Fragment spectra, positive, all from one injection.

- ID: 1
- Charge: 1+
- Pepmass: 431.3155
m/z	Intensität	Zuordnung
81.070	15	C6H9+
95.086	20	C7H11+
107.086	13	C8H11+
109.101	16	C8H13+
113.096	12	C7H13O+
121.101	18
133.065	38	C9H9O+
135.117	14	C10H15+
145.101	20	C11H13+
148.004	12
159.117	16	C12H15+
213.164	13	C16H21+
227.180	12	C17H23+
255.210	11	C19H27+ (C8H16O4 lost)
367.300	12	C26H39O+ (CH2O2 + H2O lost)
413.305	100	C27H41O3+ (H2O lost)
414.309	12
431.319	21	C27H43O4+ (precursor)
END
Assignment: Ion formula C27H43O4+; adduct and structure open. Class: Steroids and steroid derivatives. Estimated probability 1.00. RT = 5.2 min

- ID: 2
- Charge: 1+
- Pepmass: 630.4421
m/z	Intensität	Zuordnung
57.034	2
59.050	79	C3H7O+
103.075	15	C5H11O2+
115.075	2
117.091	11	C6H13O2+
131.070	100	C6H11O3+
132.074	2
175.133	4	C9H19O3+
189.112	4	C9H17O4+
365.321	3
383.331	5
447.347	3
END
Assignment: Ion C30H64NO12+, likely [M+NH4]+ of C30H60O12; structure open. Estimated probability 0.95. RT = 5.2 min.
Ranked candidates for C30H60O12 [M+NH4]+: CC(O)COC(C)COC(C)COC(C)COC(C)COC(C)COC(C)COC(C)COC(C)COC(C)C(=O)O (in silico) 11%; CC(O)COC(C)COC(C)COC(C)COC(C)COC(C)COC(C)COC(C)COC(C)COCCC(=O)O 4%; other 85%

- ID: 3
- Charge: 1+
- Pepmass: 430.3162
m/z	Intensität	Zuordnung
60.081	14	C3H10N+
67.055	11	C5H7+
81.070	18	C6H9+
85.028	30	C4H5O2+
93.070	11	C7H9+
95.085	23	C7H11+
107.085	15	C8H11+
109.101	21	C8H13+
121.101	28
135.117	22	C10H15+
147.117	8	C11H15+
148.004	16
191.179	16	C14H23+
337.252	9
353.232	10	C20H33O5+ (C3H11NO lost)
355.263	20
391.284	17
430.316	100	C23H44NO6+ (precursor)
END
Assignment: Level 3: CAR 16:1;O2 | C23H43NO6 | [M+H]+. RT = 5.2 min

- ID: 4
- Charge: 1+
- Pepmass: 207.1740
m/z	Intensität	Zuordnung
67.055	21	C5H7+ (C9H16O lost)
81.070	31	C6H9+ (C8H14O lost)
85.065	11	C5H9O+ (C9H14 lost)
91.054	14	C7H7+ (C7H16O lost)
93.070	18	C7H9+ (C7H14O lost)
95.085	33	C7H11+ (C7H12O lost)
105.070	14	C8H9+ (C6H14O lost)
107.085	26	C8H11+ (C6H12O lost)
109.101	37	C8H13+ (C6H10O lost)
119.085	32	C9H11+ (C5H12O lost)
121.101	18
123.117	25	C9H15+ (C5H8O lost)
133.101	45	C10H13+ (C4H10O lost)
147.117	27	C11H15+ (C3H8O lost)
161.132	13	C12H17+ (C2H6O lost)
163.148	16	C12H19+ (C2H4O lost)
189.164	100	C14H21+ (H2O lost)
207.174	81	C14H23O+ (precursor)
END
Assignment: Ion formula C14H23O+; adduct and structure open. Estimated probability 1.00. RT = 5.3 min

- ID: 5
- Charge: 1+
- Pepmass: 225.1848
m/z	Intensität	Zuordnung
55.055	22	C4H7+ (C10H18O2 lost)
67.055	17	C5H7+ (C9H18O2 lost)
69.070	44	C5H9+ (C9H16O2 lost)
81.070	38	C6H9+ (C8H16O2 lost)
83.086	34	C6H11+ (C8H14O2 lost)
93.070	17	C7H9+ (C7H16O2 lost)
95.085	50	C7H11+ (C7H14O2 lost)
97.101	41	C7H13+ (C7H12O2 lost)
105.070	16	C8H9+ (C6H16O2 lost)
107.085	24	C8H11+ (C6H14O2 lost)
109.101	47	C8H13+ (C6H12O2 lost)
119.085	29	C9H11+ (C5H14O2 lost)
123.117	27	C9H15+ (C5H10O2 lost)
133.101	48
147.117	26	C11H15+ (C3H10O2 lost)
165.164	26	C12H21+ (C2H4O2 lost)
189.164	100	C14H21+ (2 H2O lost)
207.174	52	C14H23O+ (H2O lost)
END
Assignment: Ion formula C14H25O2+; adduct and structure open. Estimated probability 1.00. RT = 5.3 min

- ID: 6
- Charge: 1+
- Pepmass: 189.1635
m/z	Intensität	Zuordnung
55.055	2	C4H7+ (C10H14 lost)
57.070	4	C4H9+ (C10H12 lost)
67.055	6	C5H7+ (C9H14 lost)
69.070	4	C5H9+ (C9H12 lost)
79.054	6	C6H7+ (C8H14 lost)
81.070	15	C6H9+ (C8H12 lost)
91.054	18	C7H7+ (C7H14 lost)
93.070	10	C7H9+ (C7H12 lost)
95.086	22	C7H11+ (C7H10 lost)
105.070	22	C8H9+ (C6H12 lost)
107.086	20	C8H11+ (C6H10 lost)
109.101	8	C8H13+ (C6H8 lost)
119.086	39	C9H11+ (C5H10 lost)
121.101	9
133.101	57	C10H13+ (C4H8 lost)
147.117	38	C11H15+ (C3H6 lost)
161.133	15	C12H17+ (C2H4 lost)
189.164	100	C14H21+ (precursor)
END
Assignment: Ion formula C14H21+; adduct and structure open. Estimated probability 1.00. RT = 5.3 min.
Ranked candidates for C14H22O [M+H-H2O]+: C=C(C)C1CCC2(C)CCC(O)C=C2C1 7%; CC1(O)CCC2C=CCC3C(C21)C3(C)C (in silico) 3%; CC1=CC2(C=CC(C)O2)C(C(C)C)CC1 3%; other 87%

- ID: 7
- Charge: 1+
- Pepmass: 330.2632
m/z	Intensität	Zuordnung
67.055	14	C5H7+
71.086	90	C5H11+
79.054	13	C6H7+
81.070	26	C6H9+
83.086	16	C6H11+
93.070	16	C7H9+
95.085	25	C7H11+
97.101	17	C7H13+
99.080	100	C6H11O+
125.096	22	C8H13O+
133.101	16	C10H13+ (C8H23NO4 lost)
151.112	53	C10H15O+ (C8H21NO3 lost)
161.132	38	C12H17+ (C6H19NO4 lost)
163.112	25	C11H15O+ (C7H21NO3 lost)
179.143	37	C12H19O+ (C6H17NO3 lost)
189.112	21	C9H17O4+ (C9H19N lost)
277.216	69	C18H29O2+ (2 H2O + NH3 lost)
295.226	14	C18H31O3+ (H2O + NH3 lost)
END
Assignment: Ion formula C18H36NO4+; adduct and structure open. Estimated probability 0.99. RT = 5.3 min

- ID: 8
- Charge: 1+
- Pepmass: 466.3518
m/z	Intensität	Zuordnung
81.070	48	C6H9+
85.029	24	C4H5O2+
93.070	26	C7H9+
95.086	49	C7H11+
105.070	34	C8H9+
107.086	30	C8H11+
109.101	36	C8H13+
119.085	25	C9H11+
133.101	26	C10H13+
147.117	49	C11H15+
151.075	39	C9H11O2+
159.117	25	C12H15+
177.091	25	C11H13O2+
191.107	25	C12H15O2+
269.190	39
395.295	100	C27H39O2+ (H9NO3 lost)
413.306	90	C27H41O3+ (2 H2O + NH3 lost)
431.316	45	C27H43O4+ (H2O + NH3 lost)
END
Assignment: Ion C27H48NO5+, likely [M+NH4]+ of C27H44O5; structure open. Estimated probability 0.97. RT = 5.3 min

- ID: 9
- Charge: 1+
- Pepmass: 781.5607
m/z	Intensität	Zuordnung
81.070	6	C6H9+
89.060	6
95.086	6	C7H11+
133.101	6	C10H13+
145.101	7	C11H13+
147.117	9	C11H15+
159.117	11	C12H15+
161.133	6	C12H17+
171.138	14	C10H19O2+
172.141	8
173.132	7	C13H17+
301.154	7
319.242	7	C24H31+
337.252	21	C24H33O+
355.263	67	C24H35O2+
373.275	9	C24H37O3+
391.284	100	C24H39O4+
392.287	8
END
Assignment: Ion formula C48H77O8+; adduct and structure open. Class: Steroids and steroid derivatives. Estimated probability 0.99. RT = 5.3 min

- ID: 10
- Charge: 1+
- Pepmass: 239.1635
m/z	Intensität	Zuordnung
55.055	11	C4H7+ (C10H16O3 lost)
67.055	11	C5H7+ (C9H16O3 lost)
79.054	10	C6H7+ (C8H16O3 lost)
81.070	12	C6H9+ (C8H14O3 lost)
89.060	16
91.054	26	C7H7+ (C7H16O3 lost)
93.070	14	C7H9+ (C7H14O3 lost)
95.085	19	C7H11+ (C7H12O3 lost)
105.070	22	C8H9+ (C6H14O3 lost)
119.085	90	C9H11+ (C5H12O3 lost)
133.101	44	C10H13+ (C4H10O3 lost)
137.096	15	C9H13O+ (C5H10O2 lost)
147.080	13
151.075	12	C9H11O2+ (C5H12O lost)
165.091	21	C10H13O2+ (C4H10O lost)
175.148	100	C13H19+ (CH2O2 + H2O lost)
203.143	16	C14H19O+ (2 H2O lost)
221.154	10	C14H21O2+ (H2O lost)
END
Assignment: Ion formula C14H23O3+; adduct and structure open. Estimated probability 1.00. RT = 5.3 min

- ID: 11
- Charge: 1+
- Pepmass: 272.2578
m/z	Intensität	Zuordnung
57.070	8	C4H9+
58.066	17	C3H8N+
67.055	5	C5H7+
69.070	7	C5H9+
71.086	5	C5H11+
81.070	12	C6H9+ (C10H25NO2 lost)
83.086	5	C6H11+ (C10H23NO2 lost)
95.085	24	C7H11+ (C9H23NO2 lost)
97.101	7	C7H13+ (C9H21NO2 lost)
104.071	25	C4H10NO2+ (C12H24 lost)
109.101	11	C8H13+ (C8H21NO2 lost)
111.117	5	C8H15+ (C8H19NO2 lost)
123.117	7	C9H15+ (C7H19NO2 lost)
137.132	5	C10H17+ (C6H17NO2 lost)
193.195	5	C14H25+ (C2H9NO2 lost)
211.205	6	C14H27O+ (C2H7NO lost)
240.232	5	C15H30NO+ (CH4O lost)
272.258	100	C16H34NO2+ (precursor)
END
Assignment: Ion formula C16H34NO2+; adduct and structure open. Estimated probability 1.00. RT = 5.3 min.
Ranked candidates for C16H33NO2 [M+H]+: 2-(Dodecyldimethylammonio)acetate, CCCCCCCCCCCC[N+](C)(C)CC(=O)[O-] 19%; other 81%

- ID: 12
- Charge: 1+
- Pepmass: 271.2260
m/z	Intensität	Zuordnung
55.055	7	C4H7+
57.070	6	C4H9+
67.055	21	C5H7+
69.070	25	C5H9+
81.070	43	C6H9+ (C10H22O3 lost)
83.086	22	C6H11+ (C10H20O3 lost)
95.086	100	C7H11+ (C9H20O3 lost)
97.101	33	C7H13+ (C9H18O3 lost)
109.101	50	C8H13+ (C8H18O3 lost)
111.117	26	C8H15+ (C8H16O3 lost)
123.117	30	C9H15+ (C7H16O3 lost)
133.101	4	C10H13+ (C6H18O3 lost)
137.132	22	C10H17+ (C6H14O3 lost)
151.148	5	C11H19+ (C5H12O3 lost)
193.195	29	C14H25+ (C2H6O3 lost)
211.206	37	C14H27O+ (C2H4O2 lost)
217.195	5	C16H25+ (3 H2O lost)
240.232	30
END
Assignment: Ion formula C16H31O3+; adduct and structure open. Estimated probability 1.00. RT = 5.4 min

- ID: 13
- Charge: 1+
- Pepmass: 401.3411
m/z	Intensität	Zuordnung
81.070	45	C6H9+
93.070	22	C7H9+
95.085	46	C7H11+
107.085	28	C8H11+
109.101	33	C8H13+
119.086	23	C9H11+
121.101	29
133.101	23	C10H13+
135.117	29	C10H15+
145.101	21	C11H13+
147.117	36	C11H15+
149.096	100	C10H13O+
161.133	32	C12H17+
165.091	23	C10H13O2+
175.112	22	C12H15O+
189.127	92	C13H17O+
205.159	20	C14H21O+ (C13H24O lost)
383.332	33	C27H43O+ (H2O lost)
END
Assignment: Ion formula C27H45O2+; adduct and structure open. Class: Steroids and steroid derivatives. Estimated probability 1.00. RT = 5.4 min

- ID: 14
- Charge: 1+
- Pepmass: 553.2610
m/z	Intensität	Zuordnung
81.070	26	C6H9+
85.065	18	C5H9O+
93.070	20	C7H9+
95.085	23	C7H11+
117.070	20	C9H9+
119.085	19	C9H11+
131.085	34	C10H11+
133.101	19	C10H13+
145.101	27	C11H13+
157.101	32	C12H13+
171.117	23	C13H15+
173.132	100	C13H17+
213.164	25	C16H21+
313.177	19	C18H26NaO3+
373.198	21	C20H30NaO5+ (C6H12O6 lost)
433.219	33	C22H34NaO7+ (C4H8O4 lost)
493.241	56	C24H38NaO9+ (C2H4O2 lost)
553.261	82	C26H42NaO11+ (precursor)
END
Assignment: Ion C26H42NaO11+, likely [M+Na]+ of C26H42O11; structure open. Estimated probability 0.93. RT = 5.4 min

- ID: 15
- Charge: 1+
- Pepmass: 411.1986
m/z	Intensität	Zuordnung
67.055	10	C5H7+
69.070	6	C5H9+
79.054	13	C6H7+
81.070	23	C6H9+
83.086	6	C6H11+
85.028	13	C4H5O2+
85.065	6	C5H9O+
93.070	35	C7H9+
95.085	11	C7H11+
107.086	35	C8H11+
109.101	5	C8H13+
121.101	20
149.133	61	C11H17+
231.136	8	C13H20NaO2+ (C6H12O6 lost)
291.156	24	C15H24NaO4+ (C4H8O4 lost)
351.178	69	C17H28NaO6+ (C2H4O2 lost)
352.182	6
411.198	100	C19H32NaO8+ (precursor)
END
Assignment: Ion C19H32NaO8+, likely [M+Na]+ of C19H32O8; structure open. Estimated probability 0.98. RT = 5.4 min

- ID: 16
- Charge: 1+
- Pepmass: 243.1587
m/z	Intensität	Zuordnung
67.055	32	C5H7+ (C8H16O4 lost)
69.070	6	C5H9+ (C8H14O4 lost)
81.070	66	C6H9+ (C7H14O4 lost)
95.085	17	C7H11+ (C6H12O4 lost)
105.070	6	C8H9+ (C5H14O4 lost)
107.085	8	C8H11+ (C5H12O4 lost)
121.101	7
123.080	5	C8H11O+ (C5H12O3 lost)
123.117	42	C9H15+ (C4H8O4 lost)
133.101	13	C10H13+ (C3H10O4 lost)
137.132	20	C10H17+ (C3H6O4 lost)
147.117	29	C11H15+ (C2H8O4 lost)
165.127	33	C11H17O+ (C2H6O3 lost)
193.122	100	C12H17O2+ (CH6O2 lost)
194.126	5
197.153	8	C12H21O2+ (CH2O2 lost)
211.133	23	C12H19O3+ (CH4O lost)
225.148	6	C13H21O3+ (H2O lost)
END
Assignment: Ion C13H23O4+, likely [M+H]+ of C13H22O4; structure open. Estimated probability 0.91. RT = 5.4 min

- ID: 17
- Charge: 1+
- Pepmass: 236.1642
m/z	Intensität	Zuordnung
121.089	29
122.097	6	C8H12N+ (C6H10O2 lost)
134.096	10	C9H12N+ (C5H10O2 lost)
148.112	2
190.159	100	C13H20N+ (CH2O2 lost)
191.162	6
236.164	21	C14H22NO2+ (precursor)
END
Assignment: Ion C14H22NO2+, likely [M+H]+ of C14H21NO2; structure open. Estimated probability 1.00. RT = 5.4 min.
Ranked candidates for C14H21NO2 [M+H]+: 2-(2,6-dimethylanilino)-4-methylpentanoic acid, Cc1cccc(C)c1NC(CC(C)C)C(=O)O 11%; 2-(3,5-dimethylanilino)-4-methylpentanoic acid, Cc1cc(C)cc(NC(CC(C)C)C(=O)O)c1 6%; other 83%

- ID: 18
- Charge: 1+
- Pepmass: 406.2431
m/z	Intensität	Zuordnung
67.055	8	C5H7+
69.070	4	C5H9+
79.054	11	C6H7+
81.070	20	C6H9+
83.086	6	C6H11+
85.065	6	C5H9O+
93.070	37	C7H9+
95.085	8	C7H11+
107.086	38	C8H11+
121.101	23
135.080	4	C9H11O+
149.133	100	C11H17+
150.136	5
175.112	8	C12H15O+
189.127	3
209.154	9	C13H21O2+ (C6H15NO6 lost)
269.174	12	C15H25O4+ (C4H11NO4 lost)
329.196	5	C17H29O6+ (C2H7NO2 lost)
END
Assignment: Ion C19H36NO8+, likely [M+NH4]+ of C19H32O8; structure open. Estimated probability 1.00. RT = 5.4 min

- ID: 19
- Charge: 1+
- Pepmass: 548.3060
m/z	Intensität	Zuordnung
81.070	17	C6H9+
85.065	20	C5H9O+
93.070	13	C7H9+
95.085	15	C7H11+
105.070	12	C8H9+
117.070	16	C9H9+
119.085	15	C9H11+
131.086	27	C10H11+
133.101	17	C10H13+
145.101	21	C11H13+
147.117	12	C11H15+
149.096	12	C10H13O+
157.101	34	C12H13+
171.117	25	C13H15+
173.132	100	C13H17+
213.164	50	C16H21+
231.174	69	C16H23O+
291.195	15	C18H27O3+
END
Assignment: Ion C26H46NO11+, likely [M+NH4]+ of C26H42O11; structure open. Estimated probability 0.95. RT = 5.4 min

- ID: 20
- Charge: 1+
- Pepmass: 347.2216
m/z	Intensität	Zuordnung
81.070	9	C6H9+
95.085	8	C7H11+
107.085	8	C8H11+
149.096	11	C10H13O+ (C11H18O3 lost)
159.117	8	C12H15+ (C9H16O4 lost)
165.091	100	C10H13O2+ (C11H18O2 lost)
175.112	8	C12H15O+ (C9H16O3 lost)
177.091	13	C11H13O2+ (C10H18O2 lost)
177.127	11	C12H17O+ (C9H14O3 lost)
189.091	9	C12H13O2+ (C9H18O2 lost)
191.107	10	C12H15O2+ (C9H16O2 lost)
199.112	8	C14H15O+ (C7H16O3 lost)
203.107	53	C13H15O2+ (C8H16O2 lost)
205.122	13	C13H17O2+ (C8H14O2 lost)
217.122	12	C14H17O2+ (C7H14O2 lost)
311.200	13	C21H27O2+ (2 H2O lost)
329.211	24	C21H29O3+ (H2O lost)
347.221	13	C21H31O4+ (precursor)
END
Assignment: Ion C21H31O4+, likely [M+H]+ of C21H30O4; structure open. Estimated probability 0.96. RT = 5.4 min.
Ranked candidates for C21H30O4 [M+H]+: Cc1c(C)c2c(c(C)c1O)C=CC(C)(CCCC(C)CCC(=O)O)O2 (in silico) 13%; other 87%

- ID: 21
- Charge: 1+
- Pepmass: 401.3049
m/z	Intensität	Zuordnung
81.070	81	C6H9+
93.070	48	C7H9+
95.085	85	C7H11+
107.085	58	C8H11+
109.101	78	C8H13+
119.086	53	C9H11+
121.101	65
127.112	63	C8H15O+
133.101	48	C10H13+
135.117	60	C10H15+
147.117	63	C11H15+
149.096	100	C10H13O+
149.132	41	C11H17+
159.117	46	C12H15+
161.133	84	C12H17+
165.091	65	C10H13O2+
189.127	60	C13H17O+
383.332	71
END
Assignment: Best ion formula, uncertain: C26H41O3+. Estimated probability 0.89. RT = 5.5 min

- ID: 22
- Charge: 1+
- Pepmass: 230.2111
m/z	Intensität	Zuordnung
57.070	19	C4H9+ (C9H19NO2 lost)
58.066	4	C3H8N+ (C10H20O2 lost)
62.060	19	C2H8NO+ (C11H20O lost)
71.086	9	C5H11+ (C8H17NO2 lost)
72.045	12	C3H6NO+ (C10H22O lost)
85.101	7	C6H13+ (C7H15NO2 lost)
147.117	2
184.206	11	C12H26N+ (CH2O2 lost)
202.216	100	C12H28NO+ (CO lost)
203.220	5
212.201	39	C13H26NO+ (H2O lost)
212.234	6
213.205	2
230.211	71	C13H28NO2+ (precursor)
END
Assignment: Ion C13H28NO2+, likely [M+H]+ of C13H27NO2; structure open. Estimated probability 0.94. RT = 5.5 min

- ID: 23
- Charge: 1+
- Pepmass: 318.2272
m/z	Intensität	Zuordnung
57.034	17	C3H5O+
67.055	31	C5H7+
81.070	63	C6H9+
83.086	18	C6H11+
85.065	30	C5H9O+
93.070	17	C7H9+
95.085	20	C7H11+
97.101	9	C7H13+
99.080	48	C6H11O+
107.085	30	C8H11+
109.101	11	C8H13+
121.101	22
123.117	35	C9H15+ (C7H17NO5 lost)
135.117	11	C10H15+ (C6H17NO5 lost)
163.148	100	C12H19+ (C4H13NO5 lost)
181.159	99	C12H21O+ (C4H11NO4 lost)
241.180	21	C14H25O3+ (C2H7NO2 lost)
256.263	24
END
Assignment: Ion C16H32NO5+, likely [M+NH4]+ of C16H28O5; structure open. Estimated probability 0.91. RT = 5.5 min

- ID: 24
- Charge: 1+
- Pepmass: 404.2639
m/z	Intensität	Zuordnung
81.070	20	C6H9+
93.070	16	C7H9+
95.085	31	C7H11+
105.070	11	C8H9+
107.085	24	C8H11+
109.101	21	C8H13+
111.080	7	C7H11O+
119.085	15	C9H11+
121.101	16
125.096	7	C8H13O+
133.101	31	C10H13+
147.117	19	C11H15+
149.132	31	C11H17+
161.132	11	C12H17+
189.164	100	C14H21+
190.167	6
207.174	16	C14H23O+ (C6H15NO6 lost)
267.195	21	C16H27O3+ (C4H11NO4 lost)
END
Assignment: Ion C20H38NO7+, likely [M+NH4]+ of C20H34O7; structure open. Estimated probability 0.99. RT = 5.5 min

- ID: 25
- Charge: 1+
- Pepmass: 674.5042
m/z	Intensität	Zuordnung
57.034	8	C3H5O+
59.050	100	C3H7O+
99.080	2
115.075	6	C6H11O2+
117.091	40	C6H13O2+
175.133	14	C9H19O3+
233.175	4	C12H25O4+
447.346	2
END
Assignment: C33H68O12, seen as [M+NH4]+; assigned to PPG (11), CC(O)COC(C)COC(C)COC(C)COC(C)COC(C)COC(C)COC(C)COC(C)COC(C)COC(C)CO. Estimated probability 0.94. RT = 5.5 min.
Ranked candidates for C33H68O12 [M+NH4]+: PPG (11), CC(O)COC(C)COC(C)COC(C)COC(C)COC(C)COC(C)COC(C)COC(C)COC(C)COC(C)CO 94%; other 6%

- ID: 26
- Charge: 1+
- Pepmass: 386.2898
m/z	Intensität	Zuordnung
55.055	5	C4H7+
60.081	17	C3H10N+
67.055	14	C5H7+
69.070	8	C5H9+
81.070	24	C6H9+
83.086	23	C6H11+
85.028	17	C4H5O2+
93.070	5	C7H9+
95.085	70	C7H11+
97.101	8	C7H13+
107.086	5	C8H11+
109.101	62	C8H13+
123.117	12	C9H15+
144.102	6	C7H14NO2+
165.091	4	C10H13O2+
165.164	17	C12H21+
183.174	24	C12H23O+
386.290	100	C21H40NO5+ (precursor)
END
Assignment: Ion formula C21H40NO5+; adduct and structure open. Estimated probability 1.00. RT = 5.5 min

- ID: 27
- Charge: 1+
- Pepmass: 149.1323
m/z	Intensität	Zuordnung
55.055	24	C4H7+ (C7H10 lost)
56.050	5
56.965	12
67.055	8	C5H7+ (C6H10 lost)
69.070	22	C5H9+ (C6H8 lost)
79.054	65	C6H7+ (C5H10 lost)
81.070	27	C6H9+ (C5H8 lost)
91.054	17	C7H7+ (C4H10 lost)
93.070	100	C7H9+ (C4H8 lost)
95.085	7	C7H11+ (C4H6 lost)
104.053	7
105.033	30
105.070	12	C8H9+ (C3H8 lost)
107.086	96	C8H11+ (C3H6 lost)
108.088	5
121.101	29
133.032	4
149.133	58	C11H17+ (precursor)
END
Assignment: Ion formula C11H17+; adduct and structure open. Estimated probability 1.00. RT = 5.5 min

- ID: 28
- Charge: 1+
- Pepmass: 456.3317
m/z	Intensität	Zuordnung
60.081	26	C3H10N+
67.055	14	C5H7+
69.070	13	C5H9+
81.070	26	C6H9+
83.086	11	C6H11+
85.028	94	C4H5O2+
93.070	15	C7H9+
95.085	24	C7H11+
107.085	15	C8H11+
109.101	28	C8H13+
121.101	31
135.117	21	C10H15+
149.132	10	C11H17+
165.091	46	C10H13O2+
203.107	18	C13H15O2+
205.122	17	C13H17O2+
277.216	20	C18H29O2+ (C7H17NO4 lost)
456.332	100	C25H46NO6+ (precursor)
END
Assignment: acylcarnitine; CAR 18:2;O2; C25H45NO6; [M+H]+. RT = 5.6 min

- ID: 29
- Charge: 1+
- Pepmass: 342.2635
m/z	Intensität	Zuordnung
60.081	7	C3H10N+
67.055	5	C5H7+
69.070	5	C5H9+
81.070	8	C6H9+
83.086	5	C6H11+
85.028	100	C4H5O2+
93.070	6	C7H9+
95.085	6	C7H11+
97.101	4
107.085	4	C8H11+
109.101	4	C8H13+
121.101	5
162.112	5	C7H16NO3+ (C12H20O lost)
181.159	12	C12H21O+ (C7H15NO3 lost)
199.169	7	C12H23O2+ (C7H13NO2 lost)
277.216	4
283.190	15	C16H27O4+ (C3H9N lost)
342.266	30	C19H36NO4+ (precursor)
END
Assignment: [M+H]+ of CAR 12:1, C19H35NO4 (rule-based lipid annotation). RT = 5.6 min

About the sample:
Organism or sample type: Homo sapiens
Acquired on: Q Exactive
Study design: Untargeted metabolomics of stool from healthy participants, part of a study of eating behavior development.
Material: stool
Extract: ethanol-water (9:1)
Method: C18 RP-UHPLC, Q Exactive, positive mode
Clinical group: healthy
Project: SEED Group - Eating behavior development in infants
Keywords: Metabolomics
